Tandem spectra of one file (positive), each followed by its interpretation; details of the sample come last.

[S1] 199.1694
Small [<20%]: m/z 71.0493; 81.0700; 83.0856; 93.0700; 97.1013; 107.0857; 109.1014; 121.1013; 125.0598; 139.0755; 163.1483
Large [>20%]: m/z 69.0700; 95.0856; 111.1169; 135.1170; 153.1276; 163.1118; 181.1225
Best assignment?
Likely formula C12H22O2 ([M+H]+, ion C12H23O2+). Elutes at 14.9 min.
Peak assignments: 69.0700: C5H9+; 71.0493: C4H7O+; 81.0700: C6H9+; 83.0856: C6H11+; 93.0700: C7H9+; 95.0856: C7H11+; 97.1013: C7H13+; 107.0857: C8H11+; 109.1014: C8H13+; 111.1169: C8H15+; 135.1170: C10H15+; 153.1276: C10H17O+; 163.1483: C12H19+

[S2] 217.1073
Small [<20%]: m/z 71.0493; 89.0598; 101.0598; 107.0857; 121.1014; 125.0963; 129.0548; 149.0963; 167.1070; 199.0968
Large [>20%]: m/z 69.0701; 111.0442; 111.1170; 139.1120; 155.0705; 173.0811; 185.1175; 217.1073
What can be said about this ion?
Ion formula probably C10H17O5+. Elutes at 14.9 min.
Peak assignments: 69.0701: C5H9+; 71.0493: C4H7O+; 89.0598: C4H9O2+; 101.0598: C5H9O2+; 107.0857: C8H11+; 111.0442: C6H7O2+; 111.1170: C8H15+; 125.0963: C8H13O+; 129.0548: C6H9O3+; 139.1120: C9H15O+; 155.0705: C8H11O3+; 173.0811: C8H13O4+; 199.0968: C10H15O4+; 217.1073: C10H17O5+ precursor

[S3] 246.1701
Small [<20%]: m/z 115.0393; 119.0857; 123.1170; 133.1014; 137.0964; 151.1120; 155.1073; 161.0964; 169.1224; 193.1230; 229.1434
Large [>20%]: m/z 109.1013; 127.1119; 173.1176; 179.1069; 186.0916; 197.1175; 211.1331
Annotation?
Composition C12H24NO4+; not identified further. Likely class: Keto acids and derivatives. Elutes at 15.0 min.
Peak assignments: 109.1013: C8H13+; 115.0393: C5H7O3+; 119.0857: C9H11+; 123.1170: C9H15+; 127.1119: C8H15O+; 133.1014: C10H13+; 137.0964: C9H13O+; 151.1120: C10H15O+; 155.1073: C9H15O2+; 161.0964: C11H13O+; 169.1224: C10H17O2+; 173.1176: C9H17O3+; 179.1069: C11H15O2+; 193.1230: C12H17O2+; 197.1175: C11H17O3+; 211.1331: C12H19O3+; 229.1434: C12H21O4+

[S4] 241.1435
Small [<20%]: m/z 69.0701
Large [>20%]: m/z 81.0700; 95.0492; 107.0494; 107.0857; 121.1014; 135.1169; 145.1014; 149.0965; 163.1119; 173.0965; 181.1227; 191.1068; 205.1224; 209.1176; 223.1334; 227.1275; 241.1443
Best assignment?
Likely formula C13H20O4 ([M+H]+, ion C13H21O4+). Elutes at 15.0 min.
Peak assignments: 69.0701: C5H9+; 81.0700: C6H9+; 95.0492: C6H7O+; 107.0494: C7H7O+; 107.0857: C8H11+; 135.1169: C10H15+; 145.1014: C11H13+; 149.0965: C10H13O+; 163.1119: C11H15O+; 173.0965: C12H13O+; 181.1227: C11H17O2+; 191.1068: C12H15O2+; 205.1224: C13H17O2+; 209.1176: C12H17O3+; 223.1334: C13H19O3+; 227.1275: C12H19O4+; 241.1443: C13H21O4+ precursor
Possible structures for C13H20O4 [M+H]+ (probability): methyl 7-(3-hydroxy-5-oxocyclopenten-1-yl)heptanoate, COC(=O)CCCCCCC1=CC(O)CC1=O 0.19; methyl 7-(3-oxo-6-oxabicyclo[3.1.0]hexan-2-yl)heptanoate, COC(=O)CCCCCCC1C(=O)CC2OC21 0.03; not listed 0.78

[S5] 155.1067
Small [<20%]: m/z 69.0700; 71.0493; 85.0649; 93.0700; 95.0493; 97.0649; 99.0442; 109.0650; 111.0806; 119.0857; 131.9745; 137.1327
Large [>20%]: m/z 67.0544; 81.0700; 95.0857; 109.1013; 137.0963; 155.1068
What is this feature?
Composition C9H15O2+; not identified further. Elutes at 14.9 min.
Peak assignments: 67.0544: C5H7+; 69.0700: C5H9+; 71.0493: C4H7O+; 81.0700: C6H9+; 85.0649: C5H9O+; 93.0700: C7H9+; 95.0493: C6H7O+; 95.0857: C7H11+; 97.0649: C6H9O+; 99.0442: C5H7O2+; 109.0650: C7H9O+; 109.1013: C8H13+; 111.0806: C7H11O+; 119.0857: C9H11+; 137.0963: C9H13O+; 155.1068: C9H15O2+ precursor

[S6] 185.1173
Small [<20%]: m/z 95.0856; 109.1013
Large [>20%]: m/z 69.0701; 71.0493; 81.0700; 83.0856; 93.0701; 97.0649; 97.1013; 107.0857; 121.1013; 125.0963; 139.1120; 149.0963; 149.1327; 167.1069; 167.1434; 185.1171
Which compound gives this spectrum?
Composition C10H17O3+; not identified further. May be an in-source fragment. Co-elutes with S2, which gives this ion as a fragment: possibly formed in the source. Elutes at 14.9 min.
Peak assignments: 69.0701: C5H9+; 71.0493: C4H7O+; 81.0700: C6H9+; 83.0856: C6H11+; 93.0701: C7H9+; 95.0856: C7H11+; 97.0649: C6H9O+; 97.1013: C7H13+; 107.0857: C8H11+; 109.1013: C8H13+; 125.0963: C8H13O+; 139.1120: C9H15O+; 149.0963: C10H13O+; 167.1069: C10H15O2+; 185.1171: C10H17O3+ precursor

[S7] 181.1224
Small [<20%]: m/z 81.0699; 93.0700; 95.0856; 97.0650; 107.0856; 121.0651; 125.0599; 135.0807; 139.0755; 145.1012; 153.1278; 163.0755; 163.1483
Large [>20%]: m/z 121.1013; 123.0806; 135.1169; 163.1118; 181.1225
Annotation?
Composition C11H17O2+; not identified further. Likely class: Benzofurans. Elutes at 14.9 min.
Peak assignments: 81.0699: C6H9+; 93.0700: C7H9+; 95.0856: C7H11+; 97.0650: C6H9O+; 107.0856: C8H11+; 121.0651: C8H9O+; 123.0806: C8H11O+; 125.0599: C7H9O2+; 135.0807: C9H11O+; 135.1169: C10H15+; 139.0755: C8H11O2+; 145.1012: C11H13+; 153.1278: C10H17O+; 163.1118: C11H15O+; 181.1225: C11H17O2+ precursor

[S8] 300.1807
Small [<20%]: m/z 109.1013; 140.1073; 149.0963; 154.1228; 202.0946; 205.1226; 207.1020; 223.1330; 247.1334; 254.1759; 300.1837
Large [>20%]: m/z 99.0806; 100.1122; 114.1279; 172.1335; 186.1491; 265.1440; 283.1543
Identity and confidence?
Composition C15H26NO5+; not identified further. Elutes at 15.0 min.
Peak assignments: 99.0806: C6H11O+; 109.1013: C8H13+; 149.0963: C10H13O+; 154.1228: C9H16NO+; 172.1335: C9H18NO2+; 186.1491: C10H20NO2+; 205.1226: C13H17O2+; 207.1020: C12H15O3+; 223.1330: C13H19O3+; 247.1334: C15H19O3+; 254.1759: C14H24NO3+; 265.1440: C15H21O4+; 283.1543: C15H23O5+; 300.1837: C15H26NO5+ precursor

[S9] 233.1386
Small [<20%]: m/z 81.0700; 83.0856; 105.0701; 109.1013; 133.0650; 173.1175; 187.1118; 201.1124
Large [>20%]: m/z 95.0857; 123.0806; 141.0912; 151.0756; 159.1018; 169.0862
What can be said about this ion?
Likely formula C11H20O5 ([M+H]+, ion C11H21O5+). Elutes at 15.0 min.
Peak assignments: 95.0857: C7H11+; 123.0806: C8H11O+; 141.0912: C8H13O2+; 151.0756: C9H11O2+; 159.1018: C8H15O3+; 169.0862: C9H13O3+; 173.1175: C9H17O3+; 201.1124: C10H17O4+
Possible structures for C11H20O5 [M+H]+ (probability): dimethyl (2R)-2-hydroxynonanedioate, COC(=O)CCCCCCC(O)C(=O)OC 0.14; not listed 0.86

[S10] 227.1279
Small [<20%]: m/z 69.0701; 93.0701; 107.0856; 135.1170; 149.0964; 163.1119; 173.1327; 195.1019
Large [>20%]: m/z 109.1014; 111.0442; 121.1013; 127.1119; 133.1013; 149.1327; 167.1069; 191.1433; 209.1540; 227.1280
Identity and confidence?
Composition C12H19O4+; not identified further. Possibly an in-source product of S4. Elutes at 15.0 min.
Peak assignments: 69.0701: C5H9+; 93.0701: C7H9+; 107.0856: C8H11+; 109.1014: C8H13+; 111.0442: C6H7O2+; 127.1119: C8H15O+; 133.1013: C10H13+; 135.1170: C10H15+; 149.0964: C10H13O+; 149.1327: C11H17+; 163.1119: C11H15O+; 167.1069: C10H15O2+; 195.1019: C11H15O3+; 227.1280: C12H19O4+ precursor

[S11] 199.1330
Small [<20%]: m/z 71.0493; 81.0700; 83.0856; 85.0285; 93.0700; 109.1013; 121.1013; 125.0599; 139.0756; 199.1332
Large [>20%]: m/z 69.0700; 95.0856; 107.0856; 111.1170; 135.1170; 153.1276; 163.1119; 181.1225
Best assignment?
Composition C11H19O3+; not identified further. Elutes at 14.9 min.
Peak assignments: 69.0700: C5H9+; 71.0493: C4H7O+; 81.0700: C6H9+; 83.0856: C6H11+; 85.0285: C4H5O2+; 93.0700: C7H9+; 95.0856: C7H11+; 107.0856: C8H11+; 109.1013: C8H13+; 111.1170: C8H15+; 125.0599: C7H9O2+; 135.1170: C10H15+; 139.0756: C8H11O2+; 153.1276: C10H17O+; 163.1119: C11H15O+; 181.1225: C11H17O2+; 199.1332: C11H19O3+ precursor

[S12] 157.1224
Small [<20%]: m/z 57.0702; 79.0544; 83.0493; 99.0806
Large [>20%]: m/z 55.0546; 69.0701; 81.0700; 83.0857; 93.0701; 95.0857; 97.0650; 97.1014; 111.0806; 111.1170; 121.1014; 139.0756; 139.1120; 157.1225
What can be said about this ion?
Likely formula C9H16O2 ([M+H]+, ion C9H17O2+). Likely class: Lactones. Elutes at 14.9 min.
Peak assignments: 55.0546: C4H7+; 57.0702: C4H9+; 69.0701: C5H9+; 79.0544: C6H7+; 81.0700: C6H9+; 83.0493: C5H7O+; 83.0857: C6H11+; 93.0701: C7H9+; 95.0857: C7H11+; 97.0650: C6H9O+; 97.1014: C7H13+; 99.0806: C6H11O+; 111.0806: C7H11O+; 111.1170: C8H15+; 139.1120: C9H15O+; 157.1225: C9H17O2+ precursor
Possible structures for C9H16O2 [M+H]+ (probability): Delta-nonalactone, CCCCC1CCCC(=O)O1 0.10; Allyl hexanoate, C=CCOC(=O)CCCCC 0.08; Hept-trans-2-en-1-yl acetate, CCCCC=CCOC(C)=O 0.06; 8-ethyloxocan-2-one, CCC1CCCCCC(=O)O1 0.06; -Nonanolactone, CCCCCC1CCC(=O)O1 0.05; not listed 0.65

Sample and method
Listed for the study as a whole: Synechococcus, environmental samples
Mass spectrometer: Q Exactive HF
Preparation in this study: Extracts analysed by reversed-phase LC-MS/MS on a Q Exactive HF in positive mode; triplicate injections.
Material: algae extract
Method: positive mode LC-MS/MS, Q Exactive HF
Title: DOM Interlab-LCMS 2021 - Lab24
MassIVE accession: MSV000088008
